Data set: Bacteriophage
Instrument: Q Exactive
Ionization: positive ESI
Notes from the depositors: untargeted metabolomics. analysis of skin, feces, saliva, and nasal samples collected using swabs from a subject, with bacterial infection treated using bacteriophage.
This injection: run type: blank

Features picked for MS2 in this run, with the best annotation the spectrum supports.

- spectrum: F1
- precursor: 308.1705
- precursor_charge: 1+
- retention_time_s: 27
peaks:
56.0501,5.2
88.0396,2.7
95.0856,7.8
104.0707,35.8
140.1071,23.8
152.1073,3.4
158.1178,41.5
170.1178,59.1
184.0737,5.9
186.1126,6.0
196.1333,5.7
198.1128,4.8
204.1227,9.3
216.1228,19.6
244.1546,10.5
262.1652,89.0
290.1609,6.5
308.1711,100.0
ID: Fragment formulas: 262.1652 C12H24NO5+, 170.1178 C9H16NO2+, 158.1178 C8H16NO2+, 104.0707 C4H10NO2+. C13H26NO7+; most likely C13H25NO7 as [M+H]+. No structure assigned.
Chance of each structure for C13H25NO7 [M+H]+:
- O=C(O)CCCCCCC(NCC(O)C(O)CO)C(=O)O (in silico) 22%
- other 78%

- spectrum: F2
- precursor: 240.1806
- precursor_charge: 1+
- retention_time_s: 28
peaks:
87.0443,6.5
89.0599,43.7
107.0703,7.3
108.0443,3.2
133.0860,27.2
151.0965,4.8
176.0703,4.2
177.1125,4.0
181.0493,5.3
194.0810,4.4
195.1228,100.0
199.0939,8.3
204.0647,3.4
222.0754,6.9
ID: Fragment formulas: 195.1228 C8H19O5+, 107.0703 C4H11O3+, 89.0599 C4H9O2+, 87.0443 C4H7O2+. C10H26NO5+; most likely C10H22O5 as [M+NH4]+. No structure assigned.
Chance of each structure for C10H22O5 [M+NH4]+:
- 3,6,9,12-Tetraoxatetradecan-1-ol, CCOCCOCCOCCOCCO 43%
- other 57%

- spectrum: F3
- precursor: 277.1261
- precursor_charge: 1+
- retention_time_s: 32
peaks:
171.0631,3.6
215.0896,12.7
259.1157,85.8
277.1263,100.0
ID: C10H22NaO7+; most likely C10H22O7 as [M+Na]+. No structure assigned.

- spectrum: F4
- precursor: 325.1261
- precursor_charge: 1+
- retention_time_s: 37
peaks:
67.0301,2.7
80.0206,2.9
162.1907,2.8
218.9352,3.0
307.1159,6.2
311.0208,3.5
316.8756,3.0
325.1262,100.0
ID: Not annotated.

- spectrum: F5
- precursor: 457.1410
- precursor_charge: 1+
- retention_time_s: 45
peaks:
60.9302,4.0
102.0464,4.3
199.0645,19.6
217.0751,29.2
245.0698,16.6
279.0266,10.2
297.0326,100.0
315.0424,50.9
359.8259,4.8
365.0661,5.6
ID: Not annotated.

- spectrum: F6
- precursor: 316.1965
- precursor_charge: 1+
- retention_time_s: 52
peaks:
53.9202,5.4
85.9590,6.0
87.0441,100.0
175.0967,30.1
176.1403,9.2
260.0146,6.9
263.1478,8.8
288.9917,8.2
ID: No annotation.

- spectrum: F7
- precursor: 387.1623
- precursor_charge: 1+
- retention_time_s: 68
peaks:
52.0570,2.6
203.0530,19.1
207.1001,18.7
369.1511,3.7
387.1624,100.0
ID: C16H28NaO9+; most likely C16H28O9 as [M+Na]+. No structure assigned.

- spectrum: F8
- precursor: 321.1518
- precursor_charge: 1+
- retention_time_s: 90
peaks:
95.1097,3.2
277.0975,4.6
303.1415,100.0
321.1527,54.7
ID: The ion is C12H26NaO8+.

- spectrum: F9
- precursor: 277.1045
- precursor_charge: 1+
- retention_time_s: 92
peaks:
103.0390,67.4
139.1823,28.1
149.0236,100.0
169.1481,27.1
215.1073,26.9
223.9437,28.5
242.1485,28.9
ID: No annotation.

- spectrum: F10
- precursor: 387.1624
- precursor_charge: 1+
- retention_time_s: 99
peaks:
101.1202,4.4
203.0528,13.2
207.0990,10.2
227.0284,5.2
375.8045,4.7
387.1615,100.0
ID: The ion is C16H28NaO9+.

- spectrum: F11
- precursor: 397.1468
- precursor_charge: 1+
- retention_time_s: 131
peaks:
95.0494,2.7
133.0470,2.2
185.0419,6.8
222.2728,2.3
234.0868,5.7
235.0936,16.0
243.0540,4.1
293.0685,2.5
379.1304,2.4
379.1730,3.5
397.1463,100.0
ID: Fragment formulas: 235.0936 C11H16NaO4+, 185.0419 C6H10NaO5+, 95.0494 C6H7O+. C17H26NaO9+; most likely C17H26O9 as [M+Na]+. No structure assigned.

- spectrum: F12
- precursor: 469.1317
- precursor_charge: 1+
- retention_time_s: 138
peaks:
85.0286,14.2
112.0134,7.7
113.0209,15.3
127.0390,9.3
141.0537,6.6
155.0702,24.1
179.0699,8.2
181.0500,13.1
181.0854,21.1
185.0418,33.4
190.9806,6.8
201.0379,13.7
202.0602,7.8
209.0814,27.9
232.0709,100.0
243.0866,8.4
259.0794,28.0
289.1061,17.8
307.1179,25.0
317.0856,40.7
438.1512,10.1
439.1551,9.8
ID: C19H26NaO12+; most likely C19H26O12 as [M+Na]+. No structure assigned.
